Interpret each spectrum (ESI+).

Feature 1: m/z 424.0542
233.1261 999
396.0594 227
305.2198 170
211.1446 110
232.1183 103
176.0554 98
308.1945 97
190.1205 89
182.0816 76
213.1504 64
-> No annotation. It comes off at 204 s.

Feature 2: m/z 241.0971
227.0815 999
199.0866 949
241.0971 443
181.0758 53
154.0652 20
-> Likely formula C14H12N2O2 ([M+H]+, ion C14H13N2O2+). It comes off at 240 s.
Peak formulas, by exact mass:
181.0758 C12H9N2+ (loss of C2H4O2)
199.0866 C12H11N2O+ (loss of C2H2O)
227.0815 C13H11N2O2+ (loss of CH2)
241.0971 precursor
Structure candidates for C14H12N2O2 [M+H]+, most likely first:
COC(=O)c1cc2c([nH]c3ccccc32)c(C)n1 (16%)
none of these (84%)

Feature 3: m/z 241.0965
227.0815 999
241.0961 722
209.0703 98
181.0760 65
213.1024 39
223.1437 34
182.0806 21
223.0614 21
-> Likely formula C14H12N2O2 ([M+H]+, ion C14H13N2O2+). It comes off at 214 s.
Peak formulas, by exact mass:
181.0760 C12H9N2+ (loss of C2H4O2)
209.0703 C13H9N2O+ (loss of CH4O)
227.0815 C13H11N2O2+ (loss of CH2)
241.0961 precursor
Structure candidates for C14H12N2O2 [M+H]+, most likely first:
COC(=O)c1cc2c([nH]c3ccccc32)c(C)n1 (38%)
methyl 1-aminopyrrolo[1,2-a]quinoline-2-carboxylate, COC(=O)c1cc2ccc3ccccc3n2c1N (10%)
methyl 3-methyl-5H-pyrido[4,3-b]indole-4-carboxylate, COC(=O)c1c(C)ncc2c1[nH]c1ccccc12 (8%)
methyl 3-methyl-9H-pyrido[3,4-b]indole-7-carboxylate, COC(=O)c1ccc2c(c1)[nH]c1cnc(C)cc12 (7%)
methyl 2-methyl-9H-pyrido[2,3-b]indole-3-carboxylate, COC(=O)c1cc2c(nc1C)[nH]c1ccccc12 (4%)
none of these (33%)

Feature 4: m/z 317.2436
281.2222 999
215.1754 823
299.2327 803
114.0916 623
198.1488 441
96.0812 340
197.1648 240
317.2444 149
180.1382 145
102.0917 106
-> Likely formula C16H32N2O4 ([M+H]+, ion C16H33N2O4+). It comes off at 228 s.
Peak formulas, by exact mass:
96.0812 C6H10N+
102.0917 C5H12NO+
114.0916 C6H12NO+
197.1648 C11H21N2O+
198.1488 C11H20NO2+
215.1754 C11H23N2O2+
281.2222 C16H29N2O2+ (loss of 2 H2O)
299.2327 C16H31N2O3+ (loss of H2O)
317.2444 precursor

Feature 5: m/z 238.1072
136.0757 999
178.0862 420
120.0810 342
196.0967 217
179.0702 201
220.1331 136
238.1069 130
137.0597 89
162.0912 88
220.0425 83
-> Ion formula C12H16NO4+; adduct and structure open. Likely class: Carboxylic acids and derivatives. It comes off at 204 s.
Peak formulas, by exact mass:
120.0810 C8H10N+
136.0757 C8H10NO+
137.0597 C8H9O2+
162.0912 C10H12NO+ (loss of C2H4O3)
178.0862 C10H12NO2+ (loss of C2H4O2)
179.0702 C10H11O3+ (loss of C2H5NO)
196.0967 C10H14NO3+ (loss of C2H2O)
238.1069 precursor

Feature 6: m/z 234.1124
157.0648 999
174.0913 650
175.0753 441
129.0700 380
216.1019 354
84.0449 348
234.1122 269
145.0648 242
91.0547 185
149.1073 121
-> Ion formula C13H16NO3+; adduct and structure open. It comes off at 198 s.
Peak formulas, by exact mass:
84.0449 C4H6NO+
91.0547 C7H7+
129.0700 C10H9+
145.0648 C10H9O+ (loss of C3H7NO2)
157.0648 C11H9O+ (loss of C2H7NO2)
174.0913 C11H12NO+ (loss of C2H4O2)
175.0753 C11H11O2+ (loss of C2H5NO)
216.1019 C13H14NO2+ (loss of H2O)
234.1122 precursor

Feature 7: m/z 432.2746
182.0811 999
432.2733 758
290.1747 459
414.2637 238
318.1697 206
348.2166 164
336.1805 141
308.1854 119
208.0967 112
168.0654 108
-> Likely formula C25H37NO5 ([M+H]+, ion C25H38NO5+). It comes off at 257 s.
Peak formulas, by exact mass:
168.0654 C8H10NO3+
182.0811 C9H12NO3+
208.0967 C11H14NO3+
290.1747 C17H24NO3+
308.1854 C17H26NO4+
318.1697 C18H24NO4+
336.1805 C18H26NO5+ (loss of C7H12)
348.2166 C20H30NO4+ (loss of C5H8O)
414.2637 C25H36NO4+ (loss of H2O)
432.2733 precursor

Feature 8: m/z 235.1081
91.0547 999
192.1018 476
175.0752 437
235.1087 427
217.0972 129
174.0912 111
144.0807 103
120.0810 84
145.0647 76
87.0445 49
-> Likely formula C12H14N2O3 ([M+H]+, ion C12H15N2O3+). It comes off at 218 s.
Peak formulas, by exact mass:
87.0445 C4H7O2+
91.0547 C7H7+
120.0810 C8H10N+
144.0807 C10H10N+ (loss of C2H5NO3)
145.0647 C10H9O+ (loss of C2H6N2O2)
174.0912 C11H12NO+ (loss of CH3NO2)
175.0752 C11H11O2+ (loss of CH4N2O)
192.1018 C11H14NO2+ (loss of HNCO)
217.0972 C12H13N2O2+ (loss of H2O)
235.1087 precursor

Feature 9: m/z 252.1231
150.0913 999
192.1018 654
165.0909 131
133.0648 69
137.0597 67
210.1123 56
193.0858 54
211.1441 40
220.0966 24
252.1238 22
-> Likely formula C13H17NO4 ([M+H]+, ion C13H18NO4+). Likely class: Carboxylic acids and derivatives. It comes off at 223 s.
Peak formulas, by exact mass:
133.0648 C9H9O+
137.0597 C8H9O2+
150.0913 C9H12NO+
165.0909 C10H13O2+ (loss of C3H5NO2)
192.1018 C11H14NO2+ (loss of C2H4O2)
193.0858 C11H13O3+ (loss of C2H5NO)
210.1123 C11H16NO3+ (loss of C2H2O)
252.1238 precursor
Structure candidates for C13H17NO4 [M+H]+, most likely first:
methyl (2S)-2-acetamido-3-(4-methoxyphenyl)propanoate, COC(=O)C(Cc1ccc(OC)cc1)NC(C)=O (11%)
COC(=O)C(C)(Cc1ccc(O)cc1)NC(C)=O (4%)
none of these (85%)

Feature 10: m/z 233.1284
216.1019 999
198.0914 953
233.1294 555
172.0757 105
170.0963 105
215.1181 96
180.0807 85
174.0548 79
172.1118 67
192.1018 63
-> Ion formula C13H17N2O2+; adduct and structure open. It comes off at 205 s.
Peak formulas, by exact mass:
170.0963 C12H12N+ (loss of CH5NO2)
172.0757 C11H10NO+ (loss of C2H7NO)
172.1118 C12H14N+ (loss of CH3NO2)
174.0548 C10H8NO2+ (loss of C3H9N)
180.0807 C13H10N+ (loss of 2 H2O + NH3)
192.1018 C11H14NO2+ (loss of C2H3N)
198.0914 C13H12NO+ (loss of H2O + NH3)
215.1181 C13H15N2O+ (loss of H2O)
216.1019 C13H14NO2+ (loss of NH3)
233.1294 precursor

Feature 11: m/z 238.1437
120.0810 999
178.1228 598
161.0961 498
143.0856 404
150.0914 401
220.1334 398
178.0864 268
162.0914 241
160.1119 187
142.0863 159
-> Likely formula C13H19NO3 ([M+H]+, ion C13H20NO3+). Likely class: Benzene and substituted derivatives. It comes off at 219 s.
Peak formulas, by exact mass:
120.0810 C8H10N+
142.0863 C7H12NO2+ (loss of C6H8O)
143.0856 C11H11+ (loss of C2H9NO3)
150.0914 C9H12NO+ (loss of C4H8O2)
160.1119 C11H14N+ (loss of C2H6O3)
161.0961 C11H13O+ (loss of C2H7NO2)
162.0914 C10H12NO+ (loss of C3H8O2)
178.0864 C10H12NO2+ (loss of C3H8O)
178.1228 C11H16NO+ (loss of C2H4O2)
220.1334 C13H18NO2+ (loss of H2O)
Structure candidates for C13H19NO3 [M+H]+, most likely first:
CC(=O)NC(Cc1ccccc1)C(O)C(C)O (in silico) (15%)
none of these (85%)

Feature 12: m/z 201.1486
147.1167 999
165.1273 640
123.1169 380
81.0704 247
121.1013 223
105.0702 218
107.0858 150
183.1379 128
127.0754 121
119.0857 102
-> Ion formula C11H21O3+; adduct and structure open. It comes off at 206 s.
Peak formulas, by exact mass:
81.0704 C6H9+
105.0702 C8H9+ (loss of C3H12O3)
107.0858 C8H11+ (loss of C3H10O3)
119.0857 C9H11+ (loss of C2H10O3)
121.1013 C9H13+ (loss of C2H8O3)
123.1169 C9H15+ (loss of C2H6O3)
127.0754 C7H11O2+ (loss of C4H10O)
147.1167 C11H15+ (loss of 3 H2O)
165.1273 C11H17O+ (loss of 2 H2O)
183.1379 C11H19O2+ (loss of H2O)

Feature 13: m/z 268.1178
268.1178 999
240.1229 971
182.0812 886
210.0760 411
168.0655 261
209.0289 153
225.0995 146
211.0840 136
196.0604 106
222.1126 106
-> Likely formula C13H17NO5 ([M+H]+, ion C13H18NO5+). It comes off at 239 s.
Peak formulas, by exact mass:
168.0655 C8H10NO3+
182.0812 C9H12NO3+ (loss of C4H6O2)
196.0604 C9H10NO4+ (loss of C4H8O)
210.0760 C10H12NO4+ (loss of C3H6O)
211.0840 C10H13NO4+•
222.1126 C12H16NO3+ (loss of CH2O2)
225.0995 C11H15NO4+•
240.1229 C12H18NO4+ (loss of CO)
268.1178 precursor

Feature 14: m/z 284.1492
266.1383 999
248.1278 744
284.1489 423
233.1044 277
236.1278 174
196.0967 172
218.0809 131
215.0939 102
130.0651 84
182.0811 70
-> Likely formula C14H21NO5 ([M+H]+, ion C14H22NO5+). It comes off at 234 s.
Peak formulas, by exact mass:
130.0651 C9H8N+
182.0811 C9H12NO3+
196.0967 C10H14NO3+ (loss of C4H8O2)
215.0939 C13H13NO2+•
218.0809 C12H12NO3+ (loss of C2H10O2)
233.1044 C13H15NO3+•
236.1278 C13H18NO3+ (loss of CH4O2)
248.1278 C14H18NO3+ (loss of 2 H2O)
266.1383 C14H20NO4+ (loss of H2O)
284.1489 precursor

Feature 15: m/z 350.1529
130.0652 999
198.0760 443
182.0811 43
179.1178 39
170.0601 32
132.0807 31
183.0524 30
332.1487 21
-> No confident match or formula. It comes off at 238 s.

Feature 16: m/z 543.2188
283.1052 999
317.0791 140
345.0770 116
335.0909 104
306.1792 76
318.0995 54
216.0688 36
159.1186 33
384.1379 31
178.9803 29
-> Ion formula C28H32N4NaO6+; adduct and structure open. It comes off at 201 s.
Peak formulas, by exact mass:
306.1792 C14H25N3NaO3+
345.0770 C21H13O5+

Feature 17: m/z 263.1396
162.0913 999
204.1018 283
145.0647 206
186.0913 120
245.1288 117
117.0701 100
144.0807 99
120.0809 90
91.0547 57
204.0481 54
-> Ion formula C14H19N2O3+; adduct and structure open. Likely class: Carboxylic acids and derivatives. It comes off at 216 s.
Peak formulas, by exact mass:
91.0547 C7H7+
117.0701 C9H9+
120.0809 C8H10N+
144.0807 C10H10N+
145.0647 C10H9O+
162.0913 C10H12NO+
186.0913 C12H12NO+ (loss of C2H7NO2)
204.1018 C12H14NO2+ (loss of C2H5NO)
245.1288 C14H17N2O2+ (loss of H2O)

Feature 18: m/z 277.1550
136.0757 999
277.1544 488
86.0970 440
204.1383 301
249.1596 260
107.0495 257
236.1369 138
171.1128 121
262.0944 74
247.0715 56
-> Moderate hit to Cyclo(Tyr-Leu), CC(C)CC1NC(=O)C(Cc2ccc(O)cc2)NC1=O; C15H20N2O3 as [M+H]+. The formula is firmer than the structure. Compound class: Carboxylic acids and derivatives. It comes off at 208 s.
Peak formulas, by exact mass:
86.0970 C5H12N+
107.0495 C7H7O+
136.0757 C8H10NO+
171.1128 C8H15N2O2+
204.1383 C13H18NO+ (loss of C2H3NO2)
249.1596 C14H21N2O2+ (loss of CO)
277.1544 precursor

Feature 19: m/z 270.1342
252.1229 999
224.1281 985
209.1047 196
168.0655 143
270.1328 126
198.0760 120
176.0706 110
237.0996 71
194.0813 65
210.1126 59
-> Likely formula C13H19NO5 ([M+H]+, ion C13H20NO5+). It comes off at 247 s.
Peak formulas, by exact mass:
168.0655 C8H10NO3+
176.0706 C10H10NO2+ (loss of C3H10O3)
194.0813 C10H12NO3+ (loss of C3H8O2)
198.0760 C9H12NO4+ (loss of C4H8O)
209.1047 C11H15NO3+•
210.1126 C11H16NO3+ (loss of C2H4O2)
224.1281 C12H18NO3+ (loss of CH2O2)
252.1229 C13H18NO4+ (loss of H2O)
270.1328 precursor

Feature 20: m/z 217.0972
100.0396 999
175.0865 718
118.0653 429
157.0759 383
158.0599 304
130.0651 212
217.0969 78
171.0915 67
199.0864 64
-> Ion formula C12H13N2O2+; adduct and structure open. Likely class: Indoles and derivatives. It comes off at 230 s.
Peak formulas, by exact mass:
100.0396 C4H6NO2+
118.0653 C8H8N+ (loss of C4H5NO2)
130.0651 C9H8N+ (loss of C3H5NO2)
157.0759 C10H9N2+ (loss of C2H4O2)
158.0599 C10H8NO+ (loss of C2H5NO)
171.0915 C11H11N2+ (loss of CH2O2)
175.0865 C10H11N2O+ (loss of C2H2O)
199.0864 C12H11N2O+ (loss of H2O)
217.0969 precursor

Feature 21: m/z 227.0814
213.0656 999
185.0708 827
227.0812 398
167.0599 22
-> Ion formula C13H11N2O2+; adduct and structure open. It comes off at 245 s.
Peak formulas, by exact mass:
185.0708 C11H9N2O+ (loss of C2H2O)
213.0656 C12H9N2O2+ (loss of CH2)
227.0812 precursor

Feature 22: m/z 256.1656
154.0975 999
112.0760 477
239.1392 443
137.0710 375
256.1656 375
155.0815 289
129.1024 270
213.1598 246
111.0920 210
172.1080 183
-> Best ion formula, uncertain: C12H22N3O3+. It comes off at 243 s.
Peak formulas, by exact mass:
111.0920 C6H11N2+
112.0760 C6H10NO+
129.1024 C6H13N2O+
137.0710 C7H9N2O+
154.0975 C7H12N3O+
155.0815 C7H11N2O2+
172.1080 C7H14N3O2+ (loss of C5H8O)
213.1598 C11H21N2O2+ (loss of HNCO)
239.1392 C12H19N2O3+ (loss of NH3)
256.1656 precursor

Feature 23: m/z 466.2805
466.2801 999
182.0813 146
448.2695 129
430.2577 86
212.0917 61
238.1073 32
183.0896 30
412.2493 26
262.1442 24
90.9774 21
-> Ion formula C25H40NO7+; adduct and structure open. It comes off at 200 s.
Peak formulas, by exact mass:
182.0813 C9H12NO3+
183.0896 C9H13NO3+•
212.0917 C10H14NO4+
238.1073 C12H16NO4+
262.1442 C15H20NO3+
412.2493 C25H34NO4+ (loss of 3 H2O)
430.2577 C25H36NO5+ (loss of 2 H2O)
448.2695 C25H38NO6+ (loss of H2O)
466.2801 precursor

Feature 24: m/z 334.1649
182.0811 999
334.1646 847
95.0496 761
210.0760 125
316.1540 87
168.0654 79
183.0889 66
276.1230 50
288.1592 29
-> Likely formula C18H23NO5 ([M+H]+, ion C18H24NO5+). It comes off at 218 s.
Peak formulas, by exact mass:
95.0496 C6H7O+
168.0654 C8H10NO3+
182.0811 C9H12NO3+
210.0760 C10H12NO4+
276.1230 C15H18NO4+ (loss of C3H6O)
316.1540 C18H22NO4+ (loss of H2O)
334.1646 precursor

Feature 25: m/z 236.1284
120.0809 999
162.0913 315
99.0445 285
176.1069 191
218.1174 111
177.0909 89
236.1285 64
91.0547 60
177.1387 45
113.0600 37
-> Ion formula C13H18NO3+; adduct and structure open. Likely class: Carboxylic acids and derivatives. It comes off at 223 s.
Peak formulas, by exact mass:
91.0547 C7H7+
99.0445 C5H7O2+
120.0809 C8H10N+
162.0913 C10H12NO+ (loss of C3H6O2)
176.1069 C11H14NO+ (loss of C2H4O2)
177.0909 C11H13O2+ (loss of C2H5NO)
218.1174 C13H16NO2+ (loss of H2O)
236.1285 precursor

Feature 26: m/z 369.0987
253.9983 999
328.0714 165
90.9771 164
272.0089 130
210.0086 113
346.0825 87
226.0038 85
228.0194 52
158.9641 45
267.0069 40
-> Unknown. It comes off at 203 s.

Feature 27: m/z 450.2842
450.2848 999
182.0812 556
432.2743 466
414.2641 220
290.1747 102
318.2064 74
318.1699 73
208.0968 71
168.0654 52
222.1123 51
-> Ion formula C25H40NO6+; adduct and structure open. Likely class: Prenol lipids. It comes off at 198 s.
Peak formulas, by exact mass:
168.0654 C8H10NO3+
182.0812 C9H12NO3+
208.0968 C11H14NO3+
222.1123 C12H16NO3+
290.1747 C17H24NO3+
318.1699 C18H24NO4+
318.2064 C19H28NO3+
414.2641 C25H36NO4+ (loss of 2 H2O)
432.2743 C25H38NO5+ (loss of H2O)
450.2848 precursor

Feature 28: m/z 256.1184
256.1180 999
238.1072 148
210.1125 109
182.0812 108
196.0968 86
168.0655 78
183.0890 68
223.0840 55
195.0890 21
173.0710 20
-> Likely formula C12H17NO5 ([M+H]+, ion C12H18NO5+). It comes off at 208 s.
Peak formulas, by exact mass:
168.0655 C8H10NO3+ (loss of C4H8O2)
182.0812 C9H12NO3+ (loss of C3H6O2)
183.0890 C9H13NO3+•
195.0890 C10H13NO3+•
196.0968 C10H14NO3+ (loss of C2H4O2)
210.1125 C11H16NO3+ (loss of CH2O2)
223.0840 C11H13NO4+•
238.1072 C12H16NO4+ (loss of H2O)
256.1180 precursor

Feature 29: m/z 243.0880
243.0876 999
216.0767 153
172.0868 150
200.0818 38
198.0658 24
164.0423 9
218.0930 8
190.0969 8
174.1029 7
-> lumichrome, C12H10N4O2, [M+H]+, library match (level 2). SMILES Cc1cc2nc3nc(O)nc(O)c3nc2cc1C A positional isomer or stereoisomer could give the same spectrum. Compound class: Pteridines and derivatives. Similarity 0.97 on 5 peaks. It comes off at 247 s.
Peak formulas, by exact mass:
172.0868 C10H10N3+ (loss of C2HNO2)
198.0658 C11H8N3O+ (loss of CH3NO)
200.0818 C11H10N3O+ (loss of HNCO)
216.0767 C11H10N3O2+ (loss of HCN)
243.0876 precursor

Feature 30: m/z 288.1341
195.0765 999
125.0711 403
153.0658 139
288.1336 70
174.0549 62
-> Ion formula C15H18N3O3+; adduct and structure open. It comes off at 223 s.
Peak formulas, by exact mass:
125.0711 C6H9N2O+
153.0658 C7H9N2O2+
174.0549 C10H8NO2+
195.0765 C9H11N2O3+ (loss of C6H7N)
288.1336 precursor

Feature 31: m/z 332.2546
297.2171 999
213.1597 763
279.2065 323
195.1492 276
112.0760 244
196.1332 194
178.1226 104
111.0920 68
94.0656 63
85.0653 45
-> Likely formula C16H30N2O4 ([M+NH4]+, ion C16H34N3O4+). It comes off at 244 s.
Peak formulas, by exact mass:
85.0653 C5H9O+
94.0656 C6H8N+
111.0920 C6H11N2+
112.0760 C6H10NO+
178.1226 C11H16NO+
213.1597 C11H21N2O2+
279.2065 C16H27N2O2+ (loss of 2 H2O + NH3)
297.2171 C16H29N2O3+ (loss of H2O + NH3)
Structure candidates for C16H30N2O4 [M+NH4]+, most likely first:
CC(C)CC(=O)NCC1CCC(NC(=O)CC(C)C)C(O)O1 (42%)
none of these (58%)

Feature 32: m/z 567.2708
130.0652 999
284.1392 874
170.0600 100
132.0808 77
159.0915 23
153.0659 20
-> Ion formula C32H35N6O4+; adduct and structure open. Likely class: Carboxylic acids and derivatives. It comes off at 240 s.
Peak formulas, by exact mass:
130.0652 C9H8N+
132.0808 C9H10N+
170.0600 C11H8NO+
284.1392 C16H18N3O2+

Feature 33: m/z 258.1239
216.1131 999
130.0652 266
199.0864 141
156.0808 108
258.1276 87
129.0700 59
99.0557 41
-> Likely formula C14H15N3O2 ([M+H]+, ion C14H16N3O2+). It comes off at 199 s.
Peak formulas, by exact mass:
99.0557 C4H7N2O+
129.0700 C10H9+
130.0652 C9H8N+
156.0808 C11H10N+
199.0864 C12H11N2O+ (loss of C2H5NO)
216.1131 C12H14N3O+ (loss of C2H2O)

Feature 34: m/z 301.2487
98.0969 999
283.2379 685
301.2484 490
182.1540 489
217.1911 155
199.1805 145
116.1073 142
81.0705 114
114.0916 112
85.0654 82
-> Likely formula C16H32N2O3 ([M+H]+, ion C16H33N2O3+). It comes off at 222 s.
Peak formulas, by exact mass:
81.0705 C6H9+
85.0654 C5H9O+
98.0969 C6H12N+
114.0916 C6H12NO+
116.1073 C6H14NO+
182.1540 C11H20NO+
199.1805 C11H23N2O+
217.1911 C11H25N2O2+ (loss of C5H8O)
283.2379 C16H31N2O2+ (loss of H2O)
301.2484 precursor

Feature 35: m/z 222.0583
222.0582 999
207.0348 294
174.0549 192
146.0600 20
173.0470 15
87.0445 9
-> Likely formula C11H11NO2S ([M+H]+, ion C11H12NO2S+). It comes off at 232 s.
Peak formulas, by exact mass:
146.0600 C9H8NO+ (loss of C2H4OS)
174.0549 C10H8NO2+ (loss of CH4S)
207.0348 C10H9NO2S+•
222.0582 precursor

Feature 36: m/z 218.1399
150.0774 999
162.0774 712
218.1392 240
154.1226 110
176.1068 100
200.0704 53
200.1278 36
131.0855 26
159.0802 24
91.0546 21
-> Likely formula C11H15N5 ([M+H]+, ion C11H16N5+). It comes off at 219 s.
Peak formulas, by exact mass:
150.0774 C6H8N5+ (loss of C5H8)
162.0774 C7H8N5+ (loss of C4H8)
218.1392 precursor
Structure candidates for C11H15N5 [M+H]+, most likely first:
9-methyl-N-(3-methylbut-2-enyl)purin-6-amine, CC(C)=CCNc1ncnc2c1ncn2C (50%)
CC(C)=CCNc1ncnc2c1cnn2C (7%)
7-methyl-N-(3-methylbut-2-enyl)purin-6-amine, CC(C)=CCNc1ncnc2ncn(C)c12 (7%)
none of these (36%)

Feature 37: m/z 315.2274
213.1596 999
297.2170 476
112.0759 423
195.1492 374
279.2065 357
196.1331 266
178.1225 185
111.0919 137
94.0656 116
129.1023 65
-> Likely formula C16H30N2O4 ([M+H]+, ion C16H31N2O4+). It comes off at 247 s.
Peak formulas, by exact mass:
94.0656 C6H8N+
111.0919 C6H11N2+
112.0759 C6H10NO+
129.1023 C6H13N2O+
195.1492 C11H19N2O+
196.1331 C11H18NO2+
213.1596 C11H21N2O2+
279.2065 C16H27N2O2+ (loss of 2 H2O)
297.2170 C16H29N2O3+ (loss of H2O)
Structure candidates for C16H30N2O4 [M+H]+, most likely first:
CC(C)CC(=O)NCC1CCC(NC(=O)CC(C)C)C(O)O1 (15%)
none of these (85%)

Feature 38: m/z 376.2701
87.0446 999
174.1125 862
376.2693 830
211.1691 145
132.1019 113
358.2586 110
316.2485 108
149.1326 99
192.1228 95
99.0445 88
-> Likely formula C19H37NO6 ([M+H]+, ion C19H38NO6+). It comes off at 250 s.
Peak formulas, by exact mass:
87.0446 C4H7O2+
99.0445 C5H7O2+
132.1019 C6H14NO2+
149.1326 C11H17+
174.1125 C8H16NO3+
192.1228 C8H18NO4+
211.1691 C13H23O2+
316.2485 C17H34NO4+ (loss of C2H4O2)
358.2586 C19H36NO5+ (loss of H2O)
376.2693 precursor

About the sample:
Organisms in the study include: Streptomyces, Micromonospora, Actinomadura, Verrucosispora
MS platform: Q Exactive
Sample: extract: ethyl acetate; method: Q Exactive, C18, positive mode; material: bacterial culture crude extract; strain: PTE-034; medium: medium A1; time: 7 days
Title: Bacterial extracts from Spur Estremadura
